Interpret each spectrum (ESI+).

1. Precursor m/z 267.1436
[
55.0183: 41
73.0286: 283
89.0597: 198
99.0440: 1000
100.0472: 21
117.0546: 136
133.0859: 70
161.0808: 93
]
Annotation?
Composition C11H23O7+; not identified further. RT = 1.4 min.
Fragment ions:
55.0183 = C3H3O+
73.0286 = C3H5O2+
89.0597 = C4H9O2+
99.0440 = C5H7O2+
117.0546 = C5H9O3+
161.0808 = C7H13O4+

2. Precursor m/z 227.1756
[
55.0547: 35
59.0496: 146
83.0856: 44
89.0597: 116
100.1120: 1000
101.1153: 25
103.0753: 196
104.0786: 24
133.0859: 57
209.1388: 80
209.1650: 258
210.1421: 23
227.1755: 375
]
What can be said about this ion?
Composition C12H23N2O2+; not identified further. RT = 1.2 min.
Fragment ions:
59.0496 = C3H7O+
83.0856 = C6H11+
100.1120 = C6H14N+
103.0753 = C5H11O2+
209.1650 = C12H21N2O+
227.1755 = C12H23N2O2+ (precursor)

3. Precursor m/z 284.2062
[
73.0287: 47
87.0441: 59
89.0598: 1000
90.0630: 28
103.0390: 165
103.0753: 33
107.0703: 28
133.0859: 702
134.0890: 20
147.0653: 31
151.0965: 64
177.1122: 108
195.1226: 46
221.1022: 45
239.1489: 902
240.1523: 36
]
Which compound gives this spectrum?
C12H30NO6+; most likely C12H26O6 as [M+NH4]+. No structure assigned. RT = 0.8 min.
Structure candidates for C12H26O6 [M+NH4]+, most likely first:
3,6,9,12,15-Pentaoxaheptadecan-1-ol, CCOCCOCCOCCOCCOCCO, p=0.54
other, p=0.46
Fragment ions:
73.0287 = C3H5O2+
87.0441 = C4H7O2+
89.0598 = C4H9O2+
103.0390 = C4H7O3+
151.0965 = C6H15O4+
195.1226 = C8H19O5+
239.1489 = C10H23O6+

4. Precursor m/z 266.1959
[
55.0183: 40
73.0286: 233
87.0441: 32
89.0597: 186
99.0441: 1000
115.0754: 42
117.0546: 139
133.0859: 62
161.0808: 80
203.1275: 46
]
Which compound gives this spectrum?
Ion formula probably C12H28NO5+. RT = 1.5 min.
Fragment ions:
73.0286 = C3H5O2+
89.0597 = C4H9O2+
99.0441 = C5H7O2+
115.0754 = C6H11O2+
117.0546 = C5H9O3+
203.1275 = C10H19O4+

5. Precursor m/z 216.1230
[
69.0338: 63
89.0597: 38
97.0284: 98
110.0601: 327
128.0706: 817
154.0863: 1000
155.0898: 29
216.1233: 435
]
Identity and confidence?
Composition C10H18NO4+; not identified further. RT = 1.6 min.
Fragment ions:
69.0338 = C4H5O+
97.0284 = C5H5O2+
110.0601 = C6H8NO+
128.0706 = C6H10NO2+
154.0863 = C8H12NO2+
216.1233 = C10H18NO4+ (precursor)

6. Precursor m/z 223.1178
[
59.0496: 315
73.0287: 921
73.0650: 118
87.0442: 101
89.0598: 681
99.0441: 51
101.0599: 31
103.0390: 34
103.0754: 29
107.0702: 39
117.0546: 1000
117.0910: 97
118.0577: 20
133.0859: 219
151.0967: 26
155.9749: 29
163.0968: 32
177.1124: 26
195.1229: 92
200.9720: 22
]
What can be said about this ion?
Composition C9H19O6+; not identified further. Possibly formed in the source. RT = 1.3 min.
Fragment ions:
59.0496 = C3H7O+
73.0287 = C3H5O2+
73.0650 = C4H9O+
87.0442 = C4H7O2+
89.0598 = C4H9O2+
99.0441 = C5H7O2+
117.0546 = C5H9O3+
117.0910 = C6H13O2+
195.1229 = C8H19O5+

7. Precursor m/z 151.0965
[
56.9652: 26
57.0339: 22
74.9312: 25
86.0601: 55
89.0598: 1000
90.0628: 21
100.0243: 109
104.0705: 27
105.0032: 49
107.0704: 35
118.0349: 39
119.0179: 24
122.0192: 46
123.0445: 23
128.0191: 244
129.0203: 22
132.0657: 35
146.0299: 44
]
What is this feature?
C6H15O4+; most likely C6H14O4 as [M+H]+. No structure assigned. RT = 1.3 min.
Structure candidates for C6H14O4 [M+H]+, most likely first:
Triethylene glycol, OCCOCCOCCO, p=0.55
other, p=0.45
Fragment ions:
89.0598 = C4H9O2+

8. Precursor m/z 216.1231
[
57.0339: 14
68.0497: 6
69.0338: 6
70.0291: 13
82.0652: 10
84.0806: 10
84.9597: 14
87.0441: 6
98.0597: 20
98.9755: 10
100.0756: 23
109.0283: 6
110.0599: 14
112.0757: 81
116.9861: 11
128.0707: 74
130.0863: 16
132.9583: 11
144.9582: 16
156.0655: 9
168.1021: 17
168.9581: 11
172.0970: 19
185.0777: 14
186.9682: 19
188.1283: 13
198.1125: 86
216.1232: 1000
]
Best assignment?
C10H18NO4+; most likely C10H17NO4 as [M+H]+. No structure assigned. RT = 0.9 min.
Fragment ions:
57.0339 = C3H5O+
68.0497 = C4H6N+
69.0338 = C4H5O+
70.0291 = C3H4NO+
82.0652 = C5H8N+
84.0806 = C5H10N+
87.0441 = C4H7O2+
98.0597 = C5H8NO+
100.0756 = C5H10NO+
109.0283 = C6H5O2+
110.0599 = C6H8NO+
112.0757 = C6H10NO+
128.0707 = C6H10NO2+
130.0863 = C6H12NO2+
156.0655 = C7H10NO3+
168.1021 = C9H14NO2+
172.0970 = C8H14NO3+
188.1283 = C9H18NO3+
198.1125 = C10H16NO3+
216.1232 = C10H18NO4+ (precursor)

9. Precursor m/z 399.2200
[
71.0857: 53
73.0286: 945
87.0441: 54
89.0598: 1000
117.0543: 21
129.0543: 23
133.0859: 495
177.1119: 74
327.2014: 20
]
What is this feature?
C17H35O10+; most likely C17H34O10 as [M+H]+. No structure assigned. RT = 0.9 min.
Structure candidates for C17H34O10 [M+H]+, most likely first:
O=COCCOCCOCCOCCOCCOCCOCCOCCO (in silico), p=0.17
O=C(O)CCOCCOCCOCCOCCOCCOCCOCCO, p=0.15
other, p=0.68
Fragment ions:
71.0857 = C5H11+
73.0286 = C3H5O2+
87.0441 = C4H7O2+
89.0598 = C4H9O2+
177.1119 = C8H17O4+

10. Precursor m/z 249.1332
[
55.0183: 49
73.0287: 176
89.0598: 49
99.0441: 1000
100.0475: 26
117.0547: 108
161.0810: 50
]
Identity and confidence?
Composition C11H21O6+; not identified further. RT = 1.4 min.
Structure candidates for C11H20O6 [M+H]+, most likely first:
2-[2-[2-(2-hydroxyethoxy)ethoxy]ethoxy]ethyl prop-2-enoate, C=CC(=O)OCCOCCOCCOCCO, p=0.23
O=C1CCOCCOCCOCCOCCO1 (in silico), p=0.04
other, p=0.73
Fragment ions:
55.0183 = C3H3O+
73.0287 = C3H5O2+
89.0598 = C4H9O2+
99.0441 = C5H7O2+
117.0547 = C5H9O3+
161.0810 = C7H13O4+

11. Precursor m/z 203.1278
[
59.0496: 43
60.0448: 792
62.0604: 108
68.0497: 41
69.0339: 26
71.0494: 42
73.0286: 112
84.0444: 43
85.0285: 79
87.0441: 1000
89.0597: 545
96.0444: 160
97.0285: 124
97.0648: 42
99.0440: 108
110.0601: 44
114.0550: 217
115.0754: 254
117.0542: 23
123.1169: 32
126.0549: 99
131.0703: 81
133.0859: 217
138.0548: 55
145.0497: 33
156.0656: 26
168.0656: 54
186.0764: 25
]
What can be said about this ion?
Composition C10H19O4+; not identified further. Possibly formed in the source. RT = 1.5 min.
Fragment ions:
59.0496 = C3H7O+
71.0494 = C4H7O+
73.0286 = C3H5O2+
85.0285 = C4H5O2+
87.0441 = C4H7O2+
89.0597 = C4H9O2+
97.0285 = C5H5O2+
97.0648 = C6H9O+
99.0440 = C5H7O2+
115.0754 = C6H11O2+
131.0703 = C6H11O3+

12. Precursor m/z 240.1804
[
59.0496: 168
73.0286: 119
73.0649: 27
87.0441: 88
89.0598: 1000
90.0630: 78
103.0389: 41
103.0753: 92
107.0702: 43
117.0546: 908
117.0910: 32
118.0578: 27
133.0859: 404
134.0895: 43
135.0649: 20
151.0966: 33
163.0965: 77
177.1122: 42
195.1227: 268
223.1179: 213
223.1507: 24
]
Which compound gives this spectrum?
C10H26NO5+; most likely C10H22O5 as [M+NH4]+. No structure assigned. Likely class: Organooxygen compounds. RT = 1.4 min.
Structure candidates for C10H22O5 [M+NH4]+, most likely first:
3,6,9,12-Tetraoxatetradecan-1-ol, CCOCCOCCOCCOCCO, p=0.61
other, p=0.39
Fragment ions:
59.0496 = C3H7O+
73.0286 = C3H5O2+
87.0441 = C4H7O2+
89.0598 = C4H9O2+
103.0389 = C4H7O3+
103.0753 = C5H11O2+
107.0702 = C4H11O3+
117.0546 = C5H9O3+
163.0965 = C7H15O4+
177.1122 = C8H17O4+
195.1227 = C8H19O5+

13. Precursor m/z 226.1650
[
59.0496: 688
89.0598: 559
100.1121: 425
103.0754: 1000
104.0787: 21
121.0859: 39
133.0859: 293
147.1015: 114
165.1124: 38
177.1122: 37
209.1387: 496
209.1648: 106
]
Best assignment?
Composition C9H24NO5+; not identified further. Likely class: Organooxygen compounds. RT = 1.3 min.
Fragment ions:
59.0496 = C3H7O+
89.0598 = C4H9O2+
103.0754 = C5H11O2+
147.1015 = C7H15O3+
209.1387 = C9H21O5+

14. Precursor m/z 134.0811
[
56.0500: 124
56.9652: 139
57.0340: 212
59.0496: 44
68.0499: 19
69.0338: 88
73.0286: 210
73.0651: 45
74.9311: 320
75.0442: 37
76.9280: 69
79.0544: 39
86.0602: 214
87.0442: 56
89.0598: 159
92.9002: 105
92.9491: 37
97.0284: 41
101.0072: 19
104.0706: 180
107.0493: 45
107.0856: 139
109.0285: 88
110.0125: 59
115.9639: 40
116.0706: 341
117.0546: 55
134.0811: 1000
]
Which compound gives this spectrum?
Composition C5H12NO3+; not identified further. RT = 1.2 min.
Fragment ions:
56.0500 = C3H6N+
57.0340 = C3H5O+
59.0496 = C3H7O+
68.0499 = C4H6N+
69.0338 = C4H5O+
73.0286 = C3H5O2+
73.0651 = C4H9O+
75.0442 = C3H7O2+
86.0602 = C4H8NO+
87.0442 = C4H7O2+
89.0598 = C4H9O2+
104.0706 = C4H10NO2+
116.0706 = C5H10NO2+
117.0546 = C5H9O3+
134.0811 = C5H12NO3+ (precursor)

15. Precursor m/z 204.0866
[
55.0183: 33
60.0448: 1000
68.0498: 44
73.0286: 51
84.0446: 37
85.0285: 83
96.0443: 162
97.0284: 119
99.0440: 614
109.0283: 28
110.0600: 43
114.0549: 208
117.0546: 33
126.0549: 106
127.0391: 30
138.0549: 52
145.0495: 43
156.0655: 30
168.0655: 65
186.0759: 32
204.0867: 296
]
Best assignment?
Composition C8H14NO5+; not identified further. RT = 0.9 min.
Fragment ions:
60.0448 = C2H6NO+
68.0498 = C4H6N+
73.0286 = C3H5O2+
85.0285 = C4H5O2+
96.0443 = C5H6NO+
97.0284 = C5H5O2+
99.0440 = C5H7O2+
110.0600 = C6H8NO+
114.0549 = C5H8NO2+
126.0549 = C6H8NO2+
138.0549 = C7H8NO2+
145.0495 = C6H9O4+
168.0655 = C8H10NO3+
204.0867 = C8H14NO5+ (precursor)

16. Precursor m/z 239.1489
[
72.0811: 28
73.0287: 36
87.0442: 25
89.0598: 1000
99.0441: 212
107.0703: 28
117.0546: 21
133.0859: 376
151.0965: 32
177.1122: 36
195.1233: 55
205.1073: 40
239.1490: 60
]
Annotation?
Composition C10H23O6+; not identified further. Likely class: Organooxygen compounds. Possibly formed in the source. RT = 0.8 min.
Fragment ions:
89.0598 = C4H9O2+
99.0441 = C5H7O2+
195.1233 = C8H19O5+
239.1490 = C10H23O6+ (precursor)

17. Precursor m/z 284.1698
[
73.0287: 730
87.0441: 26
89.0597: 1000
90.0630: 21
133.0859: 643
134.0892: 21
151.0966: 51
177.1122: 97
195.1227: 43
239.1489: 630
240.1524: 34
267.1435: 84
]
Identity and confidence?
C11H26NO7+; most likely C11H22O7 as [M+NH4]+. No structure assigned. RT = 1.6 min.
Structure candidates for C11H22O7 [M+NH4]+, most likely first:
O=COCCOCCOCCOCCOCCO (in silico), p=0.21
other, p=0.79
Fragment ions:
73.0287 = C3H5O2+
89.0597 = C4H9O2+
151.0966 = C6H15O4+
177.1122 = C8H17O4+
195.1227 = C8H19O5+
239.1489 = C10H23O6+
267.1435 = C11H23O7+

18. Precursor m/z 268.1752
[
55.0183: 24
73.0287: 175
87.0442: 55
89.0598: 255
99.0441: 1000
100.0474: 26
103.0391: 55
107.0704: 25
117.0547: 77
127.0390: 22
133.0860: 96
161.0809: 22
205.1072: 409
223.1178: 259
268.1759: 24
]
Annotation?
C11H26NO6+; most likely C11H22O6 as [M+NH4]+. No structure assigned. RT = 0.8 min.
Fragment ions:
73.0287 = C3H5O2+
87.0442 = C4H7O2+
89.0598 = C4H9O2+
99.0441 = C5H7O2+
103.0391 = C4H7O3+
117.0547 = C5H9O3+
205.1072 = C9H17O5+
223.1178 = C9H19O6+
268.1759 = C11H26NO6+ (precursor)

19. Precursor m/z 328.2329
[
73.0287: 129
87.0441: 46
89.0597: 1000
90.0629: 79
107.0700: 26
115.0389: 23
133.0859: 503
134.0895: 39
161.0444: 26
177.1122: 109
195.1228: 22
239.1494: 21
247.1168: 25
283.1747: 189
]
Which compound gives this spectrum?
C14H34NO7+; most likely C14H30O7 as [M+NH4]+. No structure assigned. RT = 0.9 min.
Structure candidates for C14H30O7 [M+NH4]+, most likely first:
CCOCCOCCOCCOCCOCCOCCO, p=0.35
CCC(O)COCCOCCOCCOCCOCCO, p=0.03
other, p=0.62
Fragment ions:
73.0287 = C3H5O2+
87.0441 = C4H7O2+
89.0597 = C4H9O2+
177.1122 = C8H17O4+
283.1747 = C12H27O7+

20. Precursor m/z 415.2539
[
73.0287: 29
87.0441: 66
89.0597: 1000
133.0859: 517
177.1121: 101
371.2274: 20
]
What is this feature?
C18H38O10, [M+H]+: Nonaethylene glycol or an isomer (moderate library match). OCCOCCOCCOCCOCCOCCOCCOCCOCCO. RT = 1.2 min.
Fragment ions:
87.0441 = C4H7O2+
89.0597 = C4H9O2+
177.1121 = C8H17O4+
371.2274 = C16H35O9+

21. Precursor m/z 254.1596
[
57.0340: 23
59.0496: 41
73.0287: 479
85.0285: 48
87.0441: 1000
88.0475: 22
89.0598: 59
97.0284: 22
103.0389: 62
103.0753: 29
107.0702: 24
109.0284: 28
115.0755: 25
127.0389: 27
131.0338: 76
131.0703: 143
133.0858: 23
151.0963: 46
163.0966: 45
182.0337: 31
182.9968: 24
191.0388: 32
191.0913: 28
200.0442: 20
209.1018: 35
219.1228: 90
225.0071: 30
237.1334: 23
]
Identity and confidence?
C10H24NO6+; most likely C10H20O6 as [M+NH4]+. No structure assigned. RT = 1.2 min.
Structure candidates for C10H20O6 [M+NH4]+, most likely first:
O=CCOCCOCCOCCOCCO, p=0.07
2-[2-[2-(2-hydroxyethoxy)ethoxy]ethoxy]ethyl acetate, CC(=O)OCCOCCOCCOCCO (in silico), p=0.03
other, p=0.90
Fragment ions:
59.0496 = C3H7O+
73.0287 = C3H5O2+
85.0285 = C4H5O2+
87.0441 = C4H7O2+
89.0598 = C4H9O2+
103.0389 = C4H7O3+
131.0338 = C5H7O4+
131.0703 = C6H11O3+
151.0963 = C6H15O4+
163.0966 = C7H15O4+
219.1228 = C10H19O5+

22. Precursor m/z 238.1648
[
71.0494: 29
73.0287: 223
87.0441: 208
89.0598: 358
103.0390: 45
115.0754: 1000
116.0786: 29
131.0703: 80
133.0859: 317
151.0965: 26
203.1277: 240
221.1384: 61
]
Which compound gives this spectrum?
C10H24NO5+; most likely C10H20O5 as [M+NH4]+. No structure assigned. RT = 1.5 min.
Structure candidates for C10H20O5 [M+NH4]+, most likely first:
4-[2-[2-(2-hydroxyethoxy)ethoxy]ethoxy]butan-2-one, CC(=O)CCOCCOCCOCCO, p=0.41
2-[2-[2-(2-ethenoxyethoxy)ethoxy]ethoxy]ethanol, C=COCCOCCOCCOCCO, p=0.13
other, p=0.46
Fragment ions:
73.0287 = C3H5O2+
87.0441 = C4H7O2+
89.0598 = C4H9O2+
103.0390 = C4H7O3+
115.0754 = C6H11O2+
203.1277 = C10H19O4+
221.1384 = C10H21O5+

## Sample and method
Source given for the study: environmental samples
Instrument: Q Exactive
Preparation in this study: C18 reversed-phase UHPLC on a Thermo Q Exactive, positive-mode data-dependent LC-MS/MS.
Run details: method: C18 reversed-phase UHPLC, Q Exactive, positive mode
Dataset: EMP 500 Metabolomics
MassIVE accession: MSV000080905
